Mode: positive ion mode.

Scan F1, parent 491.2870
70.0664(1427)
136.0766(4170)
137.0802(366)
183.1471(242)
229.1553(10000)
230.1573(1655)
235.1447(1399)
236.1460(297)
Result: The ion is C25H39N4O6+. Estimated probability 1.00. RT 175 s.
Assigned peaks: m/z 136.0766 C8H10NO+ | m/z 229.1553 C11H21N2O3+ | m/z 235.1447 C13H19N2O2+

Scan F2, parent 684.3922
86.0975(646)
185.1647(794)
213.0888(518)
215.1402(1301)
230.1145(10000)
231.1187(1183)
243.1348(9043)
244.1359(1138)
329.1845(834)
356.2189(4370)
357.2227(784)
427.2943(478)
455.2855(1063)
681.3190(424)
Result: Ion C31H54N7O10+, likely [M+H]+ of C31H53N7O10; structure open. Likely class: Carboxylic acids and derivatives. Estimated probability 0.94. RT 176 s.
Assigned peaks: m/z 86.0975 C5H12N+ | m/z 185.1647 C10H21N2O+ | m/z 215.1402 C10H19N2O3+ | m/z 243.1348 C11H19N2O4+ | m/z 427.2943 C21H39N4O5+

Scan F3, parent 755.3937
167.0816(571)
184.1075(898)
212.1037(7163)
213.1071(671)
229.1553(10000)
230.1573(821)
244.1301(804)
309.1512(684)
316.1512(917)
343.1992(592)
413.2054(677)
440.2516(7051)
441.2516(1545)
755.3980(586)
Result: Ion C33H55N8O12+, likely [M+H]+ of C33H54N8O12; structure open. Estimated probability 0.94. RT 177 s.
Assigned peaks: m/z 167.0816 C8H11N2O2+ | m/z 212.1037 C9H14N3O3+ | m/z 229.1553 C11H21N2O3+ | m/z 244.1301 C10H18N3O4+ | m/z 755.3980 C33H55N8O12+ precursor

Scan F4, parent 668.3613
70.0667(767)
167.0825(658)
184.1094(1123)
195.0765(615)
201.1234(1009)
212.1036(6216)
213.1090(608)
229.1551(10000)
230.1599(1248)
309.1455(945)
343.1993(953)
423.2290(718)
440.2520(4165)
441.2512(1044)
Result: Ion C30H50N7O10+, likely [M+H]+ of C30H49N7O10; structure open. Likely class: Peptidomimetics. Estimated probability 1.00. RT 179 s.
Assigned peaks: m/z 167.0825 C8H11N2O2+ | m/z 184.1094 C8H14N3O2+ | m/z 195.0765 C9H11N2O3+ | m/z 201.1234 C9H17N2O3+ | m/z 212.1036 C9H14N3O3+ | m/z 229.1551 C11H21N2O3+

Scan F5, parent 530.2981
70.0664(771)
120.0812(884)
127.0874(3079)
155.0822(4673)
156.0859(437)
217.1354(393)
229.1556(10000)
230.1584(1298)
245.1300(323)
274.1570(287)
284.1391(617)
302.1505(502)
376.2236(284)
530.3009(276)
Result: Ion C27H40N5O6+, likely [M+H]+ of C27H39N5O6; structure open. Likely class: Polypeptides. Estimated probability 1.00. RT 192 s.
Ranked candidates for C27H39N5O6 [M+H]+: CCC(C)C(NC(=O)C1CCCN1C(=O)C(Cc1ccccc1)NC(=O)C1CCCN1C(=O)CN)C(=O)O 49% | CC(C)CC(NC(=O)C1CCCN1C(=O)C(Cc1ccccc1)NC(=O)C1CCCN1C(=O)CN)C(=O)O 21% | not listed 30%
Assigned peaks: m/z 120.0812 C8H10N+ | m/z 127.0874 C6H11N2O+ | m/z 155.0822 C7H11N2O2+ | m/z 229.1556 C11H21N2O3+ | m/z 284.1391 C16H18N3O2+ | m/z 302.1505 C16H20N3O3+ | m/z 530.3009 C27H40N5O6+ precursor

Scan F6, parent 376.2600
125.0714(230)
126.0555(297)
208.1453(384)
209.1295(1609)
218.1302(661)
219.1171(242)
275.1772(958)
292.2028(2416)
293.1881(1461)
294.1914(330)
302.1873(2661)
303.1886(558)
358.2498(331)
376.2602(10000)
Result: The ion is C21H34N3O3+. Likely class: Benzene and substituted derivatives. Estimated probability 0.94. RT 270 s.
Assigned peaks: m/z 125.0714 C6H9N2O+ | m/z 126.0555 C6H8NO2+ | m/z 208.1453 C11H18N3O+ | m/z 209.1295 C11H17N2O2+ | m/z 218.1302 C12H16N3O+ | m/z 275.1772 C16H23N2O2+ | m/z 292.2028 C16H26N3O2+ (C5H8O lost) | m/z 293.1881 C16H25N2O3+ (C5H9N lost) | m/z 302.1873 C17H24N3O2+ (C4H10O lost) | m/z 358.2498 C21H32N3O2+ (H2O lost) | m/z 376.2602 C21H34N3O3+ precursor

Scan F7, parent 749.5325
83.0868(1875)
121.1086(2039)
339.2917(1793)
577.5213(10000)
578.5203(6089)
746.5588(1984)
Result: Ion C40H78O10P+, likely [M+H]+ of C40H77O10P; structure open. Likely class: Glycerophospholipids. Estimated probability 0.95. RT 345 s.
Assigned peaks: m/z 339.2917 C21H39O3+ | m/z 577.5213 C37H69O4+

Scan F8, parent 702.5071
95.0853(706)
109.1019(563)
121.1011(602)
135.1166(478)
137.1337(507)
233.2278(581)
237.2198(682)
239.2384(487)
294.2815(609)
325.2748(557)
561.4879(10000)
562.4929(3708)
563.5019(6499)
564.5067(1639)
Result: Lipid: PE 33:2 (C38H72NO8P, [M+H]+). RT 386 s.
Assigned peaks: m/z 95.0853 C7H11+ | m/z 109.1019 C8H13+ | m/z 121.1011 C9H13+ | m/z 135.1166 C10H15+ | m/z 137.1337 C10H17+ | m/z 233.2278 C17H29+ | m/z 239.2384 C16H31O+ | m/z 294.2815 C19H36NO+ | m/z 325.2748 C20H37O3+ | m/z 561.4879 C36H65O4+

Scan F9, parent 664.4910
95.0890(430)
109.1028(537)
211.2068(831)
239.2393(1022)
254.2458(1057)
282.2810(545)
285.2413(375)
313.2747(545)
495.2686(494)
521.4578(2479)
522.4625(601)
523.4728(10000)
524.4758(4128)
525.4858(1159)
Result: phosphatidylethanolamine; PE 30:0; C35H70NO8P; [M+H]+. Only the total of carbons and double bonds is known. RT 404 s.
Assigned peaks: m/z 211.2068 C14H27O+ | m/z 282.2810 C18H36NO+ | m/z 313.2747 C19H37O3+ | m/z 521.4578 C33H61O4+ | m/z 523.4728 C33H63O4+

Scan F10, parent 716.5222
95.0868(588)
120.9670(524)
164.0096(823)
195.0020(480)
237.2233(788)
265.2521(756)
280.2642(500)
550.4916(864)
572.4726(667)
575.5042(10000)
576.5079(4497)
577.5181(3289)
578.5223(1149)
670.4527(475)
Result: [M+H]+ of PE 34:2, C39H74NO8P (rule-based lipid annotation). Sum composition; the individual chains are not resolved. RT 407 s.
Assigned peaks: m/z 95.0868 C7H11+ | m/z 237.2233 C16H29O+ | m/z 280.2642 C18H34NO+ | m/z 575.5042 C37H67O4+

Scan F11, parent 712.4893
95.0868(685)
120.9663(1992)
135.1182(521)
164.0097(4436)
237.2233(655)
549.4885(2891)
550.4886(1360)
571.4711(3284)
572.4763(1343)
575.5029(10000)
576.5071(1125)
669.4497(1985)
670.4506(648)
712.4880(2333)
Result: Ion C37H72NNaO8P+, likely [M+Na]+ of C37H72NO8P; structure open. Estimated probability 0.93. RT 409 s.
Assigned peaks: m/z 95.0868 C7H11+ | m/z 135.1182 C10H15+ | m/z 164.0097 C2H8NNaO4P+ | m/z 237.2233 C16H29O+ | m/z 571.4711 C35H64NaO4+ | m/z 575.5029 C35H68NaO4+ | m/z 669.4497 C35H67NaO8P+ (C2H5N lost) | m/z 712.4880 C37H72NNaO8P+ precursor

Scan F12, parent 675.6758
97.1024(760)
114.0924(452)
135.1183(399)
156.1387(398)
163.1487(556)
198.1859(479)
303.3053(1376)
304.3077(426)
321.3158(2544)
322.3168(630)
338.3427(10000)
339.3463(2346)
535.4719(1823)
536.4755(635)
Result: The ion is C44H87N2O2+. Likely class: Fatty Acyls. Estimated probability 0.99. RT 412 s.
Assigned peaks: m/z 97.1024 C7H13+ | m/z 114.0924 C6H12NO+ | m/z 163.1487 C12H19+ | m/z 198.1859 C12H24NO+ | m/z 303.3053 C22H39+ | m/z 321.3158 C22H41O+ | m/z 338.3427 C22H44NO+

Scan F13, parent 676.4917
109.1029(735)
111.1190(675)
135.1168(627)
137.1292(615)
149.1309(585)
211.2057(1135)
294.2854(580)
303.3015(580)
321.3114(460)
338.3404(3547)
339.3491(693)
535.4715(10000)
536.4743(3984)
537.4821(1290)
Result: PE 31:1, C36H70NO8P, [M+H]+; phosphatidylethanolamine by its class-specific fragments. RT 416 s.
Assigned peaks: m/z 135.1168 C10H15+ | m/z 211.2057 C14H27O+ | m/z 535.4715 C34H63O4+

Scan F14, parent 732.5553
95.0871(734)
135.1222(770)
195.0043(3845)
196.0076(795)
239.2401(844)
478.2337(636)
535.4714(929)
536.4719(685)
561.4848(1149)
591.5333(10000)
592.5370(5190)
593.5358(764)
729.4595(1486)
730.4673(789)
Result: Lipid: PE 35:1 (C40H78NO8P, [M+H]+). Sum composition; the individual chains are not resolved. RT 426 s.
Assigned peaks: m/z 535.4714 C34H63O4+ | m/z 536.4719 C33H62NO4+

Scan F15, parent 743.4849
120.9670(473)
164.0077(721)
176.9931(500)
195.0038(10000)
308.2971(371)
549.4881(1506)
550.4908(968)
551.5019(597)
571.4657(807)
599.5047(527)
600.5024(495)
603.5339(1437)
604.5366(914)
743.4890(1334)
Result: Ion C38H73NaO10P+, likely [M+Na]+ of C38H73O10P; structure open. Estimated probability 0.98. RT 433 s.
Assigned peaks: m/z 176.9931 C3H7NaO5P+ | m/z 195.0038 C3H9NaO6P+ | m/z 551.5019 C33H68NaO4+ | m/z 599.5047 C37H68NaO4+ | m/z 603.5339 C37H72NaO4+ | m/z 743.4890 C38H73NaO10P+ precursor

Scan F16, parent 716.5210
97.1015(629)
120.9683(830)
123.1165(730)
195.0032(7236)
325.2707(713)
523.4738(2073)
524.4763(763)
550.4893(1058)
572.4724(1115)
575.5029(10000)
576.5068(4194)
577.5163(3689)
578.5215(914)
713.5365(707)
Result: Level 3: PE 34:2 | C39H74NO8P | [M+H]+. RT 448 s.
Assigned peaks: m/z 97.1015 C7H13+ | m/z 120.9683 C2H2O4P+ | m/z 123.1165 C9H15+ | m/z 523.4738 C33H63O4+ | m/z 575.5029 C37H67O4+

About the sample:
Instrument: impact HD
Extract: methanol-water (4:1)
Medium: LB
Run type: medium control
Project: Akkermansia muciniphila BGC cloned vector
